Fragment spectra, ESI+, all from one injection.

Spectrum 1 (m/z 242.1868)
84.081;357 C5H10N+ / 86.097;221 C5H12N+ / 96.079;191 / 112.076;357 C6H10NO+ / 113.034;414 C4H5N2O2+ / 113.108;830 C6H13N2+ / 141.101;878 C7H13N2O+ / 152.143;644 C10H18N+ / 169.095;146 / 170.105;196 / 180.140;246 / 197.165;631 C11H21N2O+ / 225.159;999 C12H21N2O2+ / 226.163;161
ID: C12H24N3O2+; most likely C12H23N3O2 as [M+H]+. No structure assigned. Confidence 0.82. RT 40 s.
Structure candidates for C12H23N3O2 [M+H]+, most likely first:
  3-(4-aminobutyl)-6-(2-methylpropyl)piperazine-2,5-dione, CC(C)CC1NC(=O)C(CCCCN)NC1=O: 25%
  3-(4-aminobutyl)-6-[(2S)-butan-2-yl]piperazine-2,5-dione, CCC(C)C1NC(=O)C(CCCCN)NC1=O (in silico): 6%
  something else: 69%

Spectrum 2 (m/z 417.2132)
86.097;51 C5H12N+ / 116.071;106 C5H10NO2+ / 120.081;302 C8H10N+ / 127.086;999 C6H11N2O+ / 128.089;61 / 155.082;951 C7H11N2O2+ / 156.084;60 / 201.123;87 C9H17N2O3+ / 217.133;89 C13H17N2O+ / 255.064;241 C15H11O4+ / 256.066;63 / 263.135;62 C9H19N4O5+ / 274.153;94 C15H20N3O2+ / 302.151;86 C16H20N3O3+
ID: C21H29N4O5+; most likely C21H28N4O5 as [M+H]+. No structure assigned. Confidence 0.94. RT 189 s.
Structure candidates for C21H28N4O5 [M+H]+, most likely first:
  NC(Cc1ccccc1)C(=O)N1CCCC1C(=O)NCC(=O)N1CCCC1C(=O)O: 34%
  NCC(=O)N1CCCC1C(=O)NC(Cc1ccccc1)C(=O)N1CCCC1C(=O)O (in silico): 12%
  something else: 54%

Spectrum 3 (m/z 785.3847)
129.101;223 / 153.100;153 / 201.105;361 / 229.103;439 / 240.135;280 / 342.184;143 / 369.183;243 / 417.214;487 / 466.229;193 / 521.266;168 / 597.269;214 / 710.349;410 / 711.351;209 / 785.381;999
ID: Unassigned. RT 183 s.

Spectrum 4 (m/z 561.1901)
113.019;77 / 125.021;191 C4H6NaO3+ / 148.037;107 C6H7NNaO2+ / 226.071;72 C10H12NO5+ / 244.080;241 C8H15NNaO6+ / 250.068;155 C10H13NNaO5+ / 340.098;605 C13H19NNaO8+ / 341.102;94 / 460.135;52 / 471.161;72 / 489.167;288 C18H30N2NaO12+ / 490.170;64 / 543.181;43 C21H32N2NaO13+ / 561.190;999 C21H34N2NaO14+ (precursor)
ID: C21H34N2NaO14+; most likely C21H34N2O14 as [M+Na]+. No structure assigned. Likely class: Organooxygen compounds. Confidence 0.97. RT 36 s.
Structure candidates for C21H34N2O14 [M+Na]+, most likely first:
  CC(=O)NC1C(O)OC(CO)C(OC2OC(COC(C)=O)C(O)C(OC(C)C(=O)O)C2NC(C)=O)C1O (in silico): 13%
  (NAG)(DAM)-None, CC(=O)NC1C(OC2C(COC(C)=O)OC(O)C(NC(C)=O)C2OC(C)C(=O)O)OC(CO)C(O)C1O: 12%
  (DAG)(NAM)-None, CC(=O)NC1C(OC2C(CO)OC(O)C(NC(C)=O)C2OC(C)C(=O)O)OC(COC(C)=O)C(O)C1O: 4%
  something else: 71%

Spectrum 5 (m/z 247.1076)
115.053;151 C9H7+ / 117.059;123 / 118.065;559 C8H8N+ (piece *c1c[nH]c2ccccc12) / 130.065;563 C9H8N+ indolylmethyl (quinolinium) / 132.080;592 C9H10N+ (piece *Cc1c[nH]c2ccccc12) / 142.066;350 / 143.070;127 / 144.080;308 C10H10N+ / 146.059;837 C9H8NO+ / 147.064;119 / 159.092;999 C10H11N2+ tryptophan immonium / 169.078;105 / 170.060;450 C11H8NO+ / 188.072;553
ID: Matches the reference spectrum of N-Acetyltryptophan. Formula C13H14N2O3, ion [M+H]+, structure CC(O)=NC(Cc1c[nH]c2ccccc12)C(=O)O. RT 204 s.

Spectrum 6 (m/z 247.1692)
77.035;92 / 83.060;103 / 93.075;94 / 102.092;96 / 107.061;162 / 124.089;999 / 132.009;78 / 137.923;84 / 147.120;89 / 148.088;424 C10H12O+• / 165.116;286 / 167.996;105 / 228.230;89 / 245.147;78
ID: Ion formula C16H23O2+; adduct and structure open. Confidence 0.97. RT 576 s.

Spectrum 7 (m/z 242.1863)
84.081;401 C5H10N+ / 85.040;272 C3H5N2O+ / 96.081;105 C6H10N+ / 112.076;412 C6H10NO+ / 113.034;441 C4H5N2O2+ / 113.107;832 C6H13N2+ / 114.042;140 / 141.102;999 C7H13N2O+ / 152.143;710 C10H18N+ / 170.105;269 / 180.137;115 / 197.164;528 C11H21N2O+ / 225.159;829 C12H21N2O2+ / 226.163;184
ID: C12H24N3O2+; most likely C12H23N3O2 as [M+H]+. No structure assigned. Confidence 0.82. RT 42 s.
Structure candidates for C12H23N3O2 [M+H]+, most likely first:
  3-(4-aminobutyl)-6-(2-methylpropyl)piperazine-2,5-dione, CC(C)CC1NC(=O)C(CCCCN)NC1=O: 25%
  3-(4-aminobutyl)-6-[(2S)-butan-2-yl]piperazine-2,5-dione, CCC(C)C1NC(=O)C(CCCCN)NC1=O (in silico): 6%
  something else: 69%

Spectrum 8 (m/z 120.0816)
76.903;52 / 77.039;130 C6H5+ / 91.054;581 C7H7+ / 92.061;70 / 93.057;93 / 97.910;47 / 102.046;156 C8H6+• / 103.015;54 / 103.054;999 C8H7+ / 104.059;219 / 117.057;57 / 118.065;145 / 118.103;55 / 120.079;207
ID: Ion formula C8H10N+; adduct and structure open. Confidence 1.00. RT 34 s.

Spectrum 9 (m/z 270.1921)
98.060;317 C5H8NO+ / 99.064;52 / 110.059;58 C6H8NO+ / 113.106;96 C6H13N2+ / 138.055;55 C7H8NO2+ / 138.127;170 C9H16N+ / 141.103;112 C7H13N2O+ / 165.138;67 C10H17N2+ / 166.122;227 C10H16NO+ / 183.149;603 C10H19N2O+ / 184.152;64 / 211.144;999 C11H19N2O2+ / 212.148;139 / 270.191;125 C12H24N5O2+ (precursor)
ID: C12H24N5O2+; most likely C12H23N5O2 as [M+H]+. No structure assigned. Likely class: Carboxylic acids and derivatives. Confidence 0.95. RT 56 s.
Structure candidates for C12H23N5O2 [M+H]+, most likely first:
  cyclo(L-Leu-Arg), CC(C)CC1NC(=O)C(CCCNC(=N)N)NC1=O: 44%
  CCC(C)C1NC(=O)C(CCCNC(=N)N)NC1=O (in silico): 7%
  something else: 49%

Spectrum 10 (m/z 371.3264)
84.080;999 C5H10N+ / 85.083;165 / 95.087;96 / 109.100;125 C8H13+ / 130.087;944 C6H12NO2+ / 131.091;219 / 147.113;312 C6H15N2O2+ / 148.121;93 / 247.931;116 / 269.930;123 / 308.288;146 / 331.955;121 / 355.950;153 / 371.324;170 C21H43N2O3+ (precursor)
ID: Ion formula C21H43N2O3+; adduct and structure open. Confidence 1.00. RT 362 s.

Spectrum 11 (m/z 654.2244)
120.044;999 C7H6NO+ / 121.049;169 / 168.065;256 C8H10NO3+ / 195.074;93 / 196.058;82 / 214.069;181 / 241.081;341 C10H13N2O5+ / 242.081;106 C14H12NO3+ / 259.090;122 / 277.099;131 / 325.102;72 / 343.113;187 / 472.155;102 C19H26N3O11+ / 517.175;163 C20H29N4O12+
ID: C27H36N5O14+; most likely C27H35N5O14 as [M+H]+. No structure assigned. Likely class: Carboxylic acids and derivatives. Confidence 0.90. RT 42 s.
Structure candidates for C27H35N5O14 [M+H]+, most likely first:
  Nc1ccc(C(=O)NC(CCC(=O)NC(CCC(=O)NC(CCC(=O)NC(CCC(=O)O)C(=O)O)C(=O)O)C(=O)O)C(=O)O)cc1 (in silico): 22%
  something else: 78%

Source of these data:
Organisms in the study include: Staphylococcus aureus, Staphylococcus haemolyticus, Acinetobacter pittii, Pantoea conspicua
Acquired on: maXis
Extract: 50% methanol
Method: C18 reversed phase, positive mode, maXis Impact
Title: Metabolome vs Metagenome Project
Repository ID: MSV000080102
